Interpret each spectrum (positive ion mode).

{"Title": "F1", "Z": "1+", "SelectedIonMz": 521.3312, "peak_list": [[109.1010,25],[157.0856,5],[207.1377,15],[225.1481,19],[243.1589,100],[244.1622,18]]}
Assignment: The ion is C26H49O10+. Confidence 0.99. Retention time: 4.1 min.
Peaks:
243.1589 = C13H23O4+
225.1481 = C13H21O3+
207.1377 = C13H19O2+
157.0856 = C8H13O3+
109.1010 = C8H13+

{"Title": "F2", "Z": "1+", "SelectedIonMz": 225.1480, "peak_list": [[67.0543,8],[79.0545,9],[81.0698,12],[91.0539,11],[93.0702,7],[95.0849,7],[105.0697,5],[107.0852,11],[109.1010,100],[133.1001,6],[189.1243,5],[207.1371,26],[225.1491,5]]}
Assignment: The ion is C13H21O3+. Confidence 1.00. Retention time: 4.1 min.
Peaks:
225.1491 = C13H21O3+ precursor
207.1371 = C13H19O2+
109.1010 = C8H13+
107.0852 = C8H11+
105.0697 = C8H9+
95.0849 = C7H11+
93.0702 = C7H9+
91.0539 = C7H7+
81.0698 = C6H9+
79.0545 = C6H7+
67.0543 = C5H7+

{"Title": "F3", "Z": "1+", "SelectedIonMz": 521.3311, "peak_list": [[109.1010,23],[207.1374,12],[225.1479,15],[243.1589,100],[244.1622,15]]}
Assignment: The ion is C26H49O10+. Confidence 0.99. Retention time: 4.1 min.
Peaks:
243.1589 = C13H23O4+
225.1479 = C13H21O3+
207.1374 = C13H19O2+
109.1010 = C8H13+

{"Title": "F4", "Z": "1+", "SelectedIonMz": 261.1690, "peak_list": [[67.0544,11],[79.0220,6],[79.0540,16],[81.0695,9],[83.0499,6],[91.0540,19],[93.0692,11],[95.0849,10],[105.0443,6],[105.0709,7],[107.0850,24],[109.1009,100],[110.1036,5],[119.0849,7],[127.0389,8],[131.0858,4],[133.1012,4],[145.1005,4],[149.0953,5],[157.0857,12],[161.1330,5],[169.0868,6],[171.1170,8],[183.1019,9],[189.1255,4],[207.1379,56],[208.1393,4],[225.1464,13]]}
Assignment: Ion C13H25O5+, likely [M+H]+ of C13H24O5; structure open. Confidence 0.93. Retention time: 4.4 min.
Peaks:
207.1379 = C13H19O2+
183.1019 = C10H15O3+
171.1170 = C13H15+
161.1330 = C12H17+
157.0857 = C8H13O3+
149.0953 = C10H13O+
145.1005 = C11H13+
133.1012 = C10H13+
131.0858 = C10H11+
127.0389 = C6H7O3+
119.0849 = C9H11+
109.1009 = C8H13+
107.0850 = C8H11+
95.0849 = C7H11+
93.0692 = C7H9+
91.0540 = C7H7+
83.0499 = C5H7O+
81.0695 = C6H9+
79.0540 = C6H7+
67.0544 = C5H7+

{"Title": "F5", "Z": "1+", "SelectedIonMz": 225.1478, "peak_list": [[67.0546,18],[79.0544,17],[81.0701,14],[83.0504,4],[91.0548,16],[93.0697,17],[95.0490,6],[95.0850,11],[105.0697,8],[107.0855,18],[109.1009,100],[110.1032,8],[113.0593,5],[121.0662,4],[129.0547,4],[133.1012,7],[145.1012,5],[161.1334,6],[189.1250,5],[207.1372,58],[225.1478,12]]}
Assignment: The ion is C13H21O3+. Confidence 1.00. Retention time: 4.4 min.
Peaks:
225.1478 = C13H21O3+ precursor
207.1372 = C13H19O2+
161.1334 = C12H17+
145.1012 = C11H13+
133.1012 = C10H13+
129.0547 = C6H9O3+
113.0593 = C6H9O2+
109.1009 = C8H13+
107.0855 = C8H11+
105.0697 = C8H9+
95.0850 = C7H11+
95.0490 = C6H7O+
93.0697 = C7H9+
91.0548 = C7H7+
81.0701 = C6H9+
79.0544 = C6H7+
67.0546 = C5H7+

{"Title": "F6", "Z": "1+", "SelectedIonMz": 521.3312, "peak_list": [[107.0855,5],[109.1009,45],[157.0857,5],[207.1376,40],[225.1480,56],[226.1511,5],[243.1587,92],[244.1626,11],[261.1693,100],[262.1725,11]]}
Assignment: The ion is C26H49O10+. Confidence 0.99. Retention time: 4.4 min.
Peaks:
261.1693 = C13H25O5+
243.1587 = C13H23O4+
225.1480 = C13H21O3+
207.1376 = C13H19O2+
157.0857 = C8H13O3+
109.1009 = C8H13+
107.0855 = C8H11+

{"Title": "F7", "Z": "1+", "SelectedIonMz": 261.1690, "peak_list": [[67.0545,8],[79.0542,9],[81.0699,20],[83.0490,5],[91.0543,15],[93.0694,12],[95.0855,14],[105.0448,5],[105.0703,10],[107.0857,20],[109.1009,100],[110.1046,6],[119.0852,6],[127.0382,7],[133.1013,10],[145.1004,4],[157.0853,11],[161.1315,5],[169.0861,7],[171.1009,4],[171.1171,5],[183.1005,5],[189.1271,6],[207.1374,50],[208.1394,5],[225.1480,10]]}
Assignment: Ion C13H25O5+, likely [M+H]+ of C13H24O5; structure open. Confidence 0.94. Retention time: 4.4 min.
Peaks:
225.1480 = C13H21O3+
207.1374 = C13H19O2+
189.1271 = C13H17O+
171.1171 = C13H15+
171.1009 = C9H15O3+
161.1315 = C12H17+
157.0853 = C8H13O3+
145.1004 = C11H13+
133.1013 = C10H13+
127.0382 = C6H7O3+
119.0852 = C9H11+
109.1009 = C8H13+
107.0857 = C8H11+
105.0703 = C8H9+
95.0855 = C7H11+
93.0694 = C7H9+
91.0543 = C7H7+
83.0490 = C5H7O+
81.0699 = C6H9+
79.0542 = C6H7+
67.0545 = C5H7+

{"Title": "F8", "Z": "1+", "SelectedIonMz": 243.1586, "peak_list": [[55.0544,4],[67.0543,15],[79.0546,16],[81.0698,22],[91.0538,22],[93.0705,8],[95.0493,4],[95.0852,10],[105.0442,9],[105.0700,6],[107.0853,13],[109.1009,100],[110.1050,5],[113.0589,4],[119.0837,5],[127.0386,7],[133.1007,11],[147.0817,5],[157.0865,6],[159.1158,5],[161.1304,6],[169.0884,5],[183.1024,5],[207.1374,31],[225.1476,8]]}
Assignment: The ion is C13H23O4+. Confidence 1.00. May be an in-source fragment of F6. Retention time: 4.4 min.
Peaks:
225.1476 = C13H21O3+
207.1374 = C13H19O2+
183.1024 = C10H15O3+
157.0865 = C8H13O3+
133.1007 = C10H13+
127.0386 = C6H7O3+
113.0589 = C6H9O2+
109.1009 = C8H13+
107.0853 = C8H11+
105.0700 = C8H9+
95.0852 = C7H11+
95.0493 = C6H7O+
93.0705 = C7H9+
91.0538 = C7H7+
81.0698 = C6H9+
79.0546 = C6H7+
67.0543 = C5H7+
55.0544 = C4H7+

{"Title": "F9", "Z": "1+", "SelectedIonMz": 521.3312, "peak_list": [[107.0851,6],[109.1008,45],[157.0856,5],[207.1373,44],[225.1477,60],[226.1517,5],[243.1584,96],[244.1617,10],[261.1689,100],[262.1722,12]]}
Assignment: The ion is C26H49O10+. Confidence 0.99. Retention time: 4.4 min.
Peaks:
261.1689 = C13H25O5+
243.1584 = C13H23O4+
225.1477 = C13H21O3+
207.1373 = C13H19O2+
157.0856 = C8H13O3+
109.1008 = C8H13+
107.0851 = C8H11+

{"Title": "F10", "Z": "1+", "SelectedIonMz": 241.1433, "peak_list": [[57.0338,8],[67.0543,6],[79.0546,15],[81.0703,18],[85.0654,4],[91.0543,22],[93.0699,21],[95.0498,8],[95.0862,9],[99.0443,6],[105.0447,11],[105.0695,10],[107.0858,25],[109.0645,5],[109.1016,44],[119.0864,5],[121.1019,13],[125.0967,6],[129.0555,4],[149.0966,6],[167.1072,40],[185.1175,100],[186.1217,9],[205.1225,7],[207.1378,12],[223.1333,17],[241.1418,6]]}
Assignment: The ion is C13H21O4+. Confidence 0.99. Retention time: 4.4 min.
Peaks:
241.1418 = C13H21O4+ precursor
223.1333 = C13H19O3+
205.1225 = C13H17O2+
185.1175 = C10H17O3+
167.1072 = C10H15O2+
149.0966 = C10H13O+
129.0555 = C6H9O3+
125.0967 = C8H13O+
121.1019 = C9H13+
119.0864 = C9H11+
109.1016 = C8H13+
109.0645 = C7H9O+
107.0858 = C8H11+
105.0695 = C8H9+
99.0443 = C5H7O2+
95.0862 = C7H11+
95.0498 = C6H7O+
93.0699 = C7H9+
91.0543 = C7H7+
85.0654 = C5H9O+
81.0703 = C6H9+
79.0546 = C6H7+
67.0543 = C5H7+
57.0338 = C3H5O+

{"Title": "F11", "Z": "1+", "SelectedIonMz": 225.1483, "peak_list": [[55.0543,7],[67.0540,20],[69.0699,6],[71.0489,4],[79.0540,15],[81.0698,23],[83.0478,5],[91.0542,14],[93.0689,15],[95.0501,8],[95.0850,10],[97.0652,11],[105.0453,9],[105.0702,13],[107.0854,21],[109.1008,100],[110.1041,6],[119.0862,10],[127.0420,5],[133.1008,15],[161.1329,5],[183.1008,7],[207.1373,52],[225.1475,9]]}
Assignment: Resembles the [M+H-H2O]+ spectrum of 3-hydroxy-4-decenoic acid (CCCCCC=CC(O)CC(=O)O, m/z 169.1223); the precursor differs by +C3H4O. Ion formula C13H21O3+. The link is tentative. Possibly an in-source product of F6. Retention time: 4.4 min.
Peaks:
225.1475 = C13H21O3+ precursor
207.1373 = C13H19O2+
183.1008 = C10H15O3+
133.1008 = C10H13+
109.1008 = C8H13+
107.0854 = C8H11+
105.0702 = C8H9+
97.0652 = C6H9O+
95.0850 = C7H11+
95.0501 = C6H7O+
93.0689 = C7H9+
91.0542 = C7H7+
81.0698 = C6H9+
79.0540 = C6H7+
71.0489 = C4H7O+
69.0699 = C5H9+
67.0540 = C5H7+
55.0543 = C4H7+

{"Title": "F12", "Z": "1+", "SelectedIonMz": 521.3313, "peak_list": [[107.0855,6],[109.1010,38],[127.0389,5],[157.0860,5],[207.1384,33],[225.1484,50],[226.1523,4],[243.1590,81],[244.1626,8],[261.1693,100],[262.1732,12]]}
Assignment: The ion is C26H49O10+. Confidence 0.99. Retention time: 4.4 min.
Peaks:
261.1693 = C13H25O5+
243.1590 = C13H23O4+
225.1484 = C13H21O3+
207.1384 = C13H19O2+
157.0860 = C8H13O3+
127.0389 = C6H7O3+
109.1010 = C8H13+
107.0855 = C8H11+

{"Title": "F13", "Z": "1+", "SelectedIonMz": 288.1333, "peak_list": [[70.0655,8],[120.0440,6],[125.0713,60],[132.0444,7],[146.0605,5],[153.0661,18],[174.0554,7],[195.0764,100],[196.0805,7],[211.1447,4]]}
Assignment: The ion is C15H18N3O3+. Confidence 1.00. Retention time: 4.4 min.
Peaks:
195.0764 = C9H11N2O3+
174.0554 = C10H8NO2+
153.0661 = C7H9N2O2+
146.0605 = C9H8NO+
132.0444 = C8H6NO+
125.0713 = C6H9N2O+
120.0440 = C7H6NO+
70.0655 = C4H8N+

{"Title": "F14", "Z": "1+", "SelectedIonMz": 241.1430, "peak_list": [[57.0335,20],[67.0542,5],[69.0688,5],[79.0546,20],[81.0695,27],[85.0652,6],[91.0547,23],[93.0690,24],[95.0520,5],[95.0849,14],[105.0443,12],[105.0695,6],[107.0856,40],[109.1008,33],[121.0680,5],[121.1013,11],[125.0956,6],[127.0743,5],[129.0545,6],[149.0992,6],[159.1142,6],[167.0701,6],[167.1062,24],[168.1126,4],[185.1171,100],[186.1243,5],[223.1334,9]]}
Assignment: The ion is C13H21O4+. Confidence 0.99. Retention time: 4.5 min.
Peaks:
223.1334 = C13H19O3+
185.1171 = C10H17O3+
167.1062 = C10H15O2+
167.0701 = C9H11O3+
129.0545 = C6H9O3+
125.0956 = C8H13O+
121.1013 = C9H13+
109.1008 = C8H13+
107.0856 = C8H11+
105.0695 = C8H9+
95.0849 = C7H11+
93.0690 = C7H9+
91.0547 = C7H7+
85.0652 = C5H9O+
81.0695 = C6H9+
79.0546 = C6H7+
67.0542 = C5H7+
57.0335 = C3H5O+

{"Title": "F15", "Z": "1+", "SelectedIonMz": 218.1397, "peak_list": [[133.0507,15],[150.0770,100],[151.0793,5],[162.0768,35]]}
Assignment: Ion C11H16N5+, likely [M+H]+ of C11H15N5; structure open. Confidence 0.97. Retention time: 4.5 min.
Possible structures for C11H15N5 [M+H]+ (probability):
0.50 9-methyl-N-(3-methylbut-2-enyl)purin-6-amine, CC(C)=CCNc1ncnc2c1ncn2C
0.07 CC(C)=CCNc1ncnc2c1cnn2C
0.07 7-methyl-N-(3-methylbut-2-enyl)purin-6-amine, CC(C)=CCNc1ncnc2ncn(C)c12
0.36 something else
Peaks:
162.0768 = C7H8N5+
150.0770 = C6H8N5+
133.0507 = C6H5N4+

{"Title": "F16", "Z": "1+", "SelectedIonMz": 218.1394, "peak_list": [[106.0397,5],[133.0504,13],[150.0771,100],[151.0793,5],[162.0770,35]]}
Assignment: Ion C11H16N5+, likely [M+H]+ of C11H15N5; structure open. Confidence 0.97. Retention time: 4.5 min.
Possible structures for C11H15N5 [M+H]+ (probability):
0.50 9-methyl-N-(3-methylbut-2-enyl)purin-6-amine, CC(C)=CCNc1ncnc2c1ncn2C
0.07 CC(C)=CCNc1ncnc2c1cnn2C
0.07 7-methyl-N-(3-methylbut-2-enyl)purin-6-amine, CC(C)=CCNc1ncnc2ncn(C)c12
0.36 something else
Peaks:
162.0770 = C7H8N5+
150.0771 = C6H8N5+
133.0504 = C6H5N4+
106.0397 = C5H4N3+

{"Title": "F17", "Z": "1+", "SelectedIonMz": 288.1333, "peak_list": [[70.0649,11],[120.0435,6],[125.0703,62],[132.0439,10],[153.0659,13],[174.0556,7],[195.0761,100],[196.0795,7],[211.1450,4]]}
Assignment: The ion is C15H18N3O3+. Confidence 1.00. Retention time: 4.5 min.
Peaks:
195.0761 = C9H11N2O3+
174.0556 = C10H8NO2+
153.0659 = C7H9N2O2+
132.0439 = C8H6NO+
125.0703 = C6H9N2O+
120.0435 = C7H6NO+
70.0649 = C4H8N+

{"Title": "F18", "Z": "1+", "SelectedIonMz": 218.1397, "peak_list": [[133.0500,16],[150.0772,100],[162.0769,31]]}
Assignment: Ion C11H16N5+, likely [M+H]+ of C11H15N5; structure open. Confidence 0.97. Retention time: 4.5 min.
Possible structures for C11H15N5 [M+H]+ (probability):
0.50 9-methyl-N-(3-methylbut-2-enyl)purin-6-amine, CC(C)=CCNc1ncnc2c1ncn2C
0.07 CC(C)=CCNc1ncnc2c1cnn2C
0.07 7-methyl-N-(3-methylbut-2-enyl)purin-6-amine, CC(C)=CCNc1ncnc2ncn(C)c12
0.36 something else
Peaks:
162.0769 = C7H8N5+
150.0772 = C6H8N5+
133.0500 = C6H5N4+

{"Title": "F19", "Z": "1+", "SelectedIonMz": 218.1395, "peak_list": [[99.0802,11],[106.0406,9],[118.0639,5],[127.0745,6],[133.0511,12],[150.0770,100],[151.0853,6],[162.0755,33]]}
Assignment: Ion C11H16N5+, likely [M+H]+ of C11H15N5; structure open. Confidence 0.96. Retention time: 4.5 min.
Possible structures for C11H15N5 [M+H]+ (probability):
0.50 9-methyl-N-(3-methylbut-2-enyl)purin-6-amine, CC(C)=CCNc1ncnc2c1ncn2C
0.07 CC(C)=CCNc1ncnc2c1cnn2C
0.07 7-methyl-N-(3-methylbut-2-enyl)purin-6-amine, CC(C)=CCNc1ncnc2ncn(C)c12
0.36 something else
Peaks:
150.0770 = C6H8N5+
133.0511 = C6H5N4+
106.0406 = C5H4N3+

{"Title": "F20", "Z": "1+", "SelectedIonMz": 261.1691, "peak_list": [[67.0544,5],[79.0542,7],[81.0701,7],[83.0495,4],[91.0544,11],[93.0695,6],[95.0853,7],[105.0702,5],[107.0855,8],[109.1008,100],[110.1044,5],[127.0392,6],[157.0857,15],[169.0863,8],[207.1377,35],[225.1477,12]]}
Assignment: Ion C13H25O5+, likely [M+H]+ of C13H24O5; structure open. Confidence 0.95. Retention time: 4.7 min.
Peaks:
225.1477 = C13H21O3+
207.1377 = C13H19O2+
157.0857 = C8H13O3+
127.0392 = C6H7O3+
109.1008 = C8H13+
107.0855 = C8H11+
105.0702 = C8H9+
95.0853 = C7H11+
93.0695 = C7H9+
91.0544 = C7H7+
83.0495 = C5H7O+
81.0701 = C6H9+
79.0542 = C6H7+
67.0544 = C5H7+

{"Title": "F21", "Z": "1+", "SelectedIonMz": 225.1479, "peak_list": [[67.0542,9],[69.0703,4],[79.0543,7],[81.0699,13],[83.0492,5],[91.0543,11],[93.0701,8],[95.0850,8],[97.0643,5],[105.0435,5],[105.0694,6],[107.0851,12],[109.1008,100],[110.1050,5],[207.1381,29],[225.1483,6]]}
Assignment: Level 3: related to the [M+H-H2O]+ ion of 3-hydroxy-4-decenoic acid, CCCCCC=CC(O)CC(=O)O, with +C3H4O (+56.0262 Da). That gives C13H21O3+. The link is tentative. Retention time: 4.7 min.
Peaks:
225.1483 = C13H21O3+ precursor
207.1381 = C13H19O2+
109.1008 = C8H13+
107.0851 = C8H11+
105.0694 = C8H9+
97.0643 = C6H9O+
95.0850 = C7H11+
93.0701 = C7H9+
91.0543 = C7H7+
83.0492 = C5H7O+
81.0699 = C6H9+
79.0543 = C6H7+
69.0703 = C5H9+
67.0542 = C5H7+

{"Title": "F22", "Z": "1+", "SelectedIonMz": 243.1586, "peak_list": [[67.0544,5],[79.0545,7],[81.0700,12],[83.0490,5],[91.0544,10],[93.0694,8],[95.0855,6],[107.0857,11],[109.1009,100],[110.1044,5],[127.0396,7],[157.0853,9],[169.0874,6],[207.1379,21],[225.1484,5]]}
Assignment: The ion is C13H23O4+. Confidence 1.00. Retention time: 4.7 min.
Peaks:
225.1484 = C13H21O3+
207.1379 = C13H19O2+
157.0853 = C8H13O3+
127.0396 = C6H7O3+
109.1009 = C8H13+
107.0857 = C8H11+
95.0855 = C7H11+
93.0694 = C7H9+
91.0544 = C7H7+
83.0490 = C5H7O+
81.0700 = C6H9+
79.0545 = C6H7+
67.0544 = C5H7+

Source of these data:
Species: Streptomyces coelicolor
Instrument: ESI-qQTOF Impact II
Extract: ethyl acetate crude extract
Medium: A1 medium
Genotype: host without cluster
Method: positive mode LC-MS/MS
Strain: M1146
Project: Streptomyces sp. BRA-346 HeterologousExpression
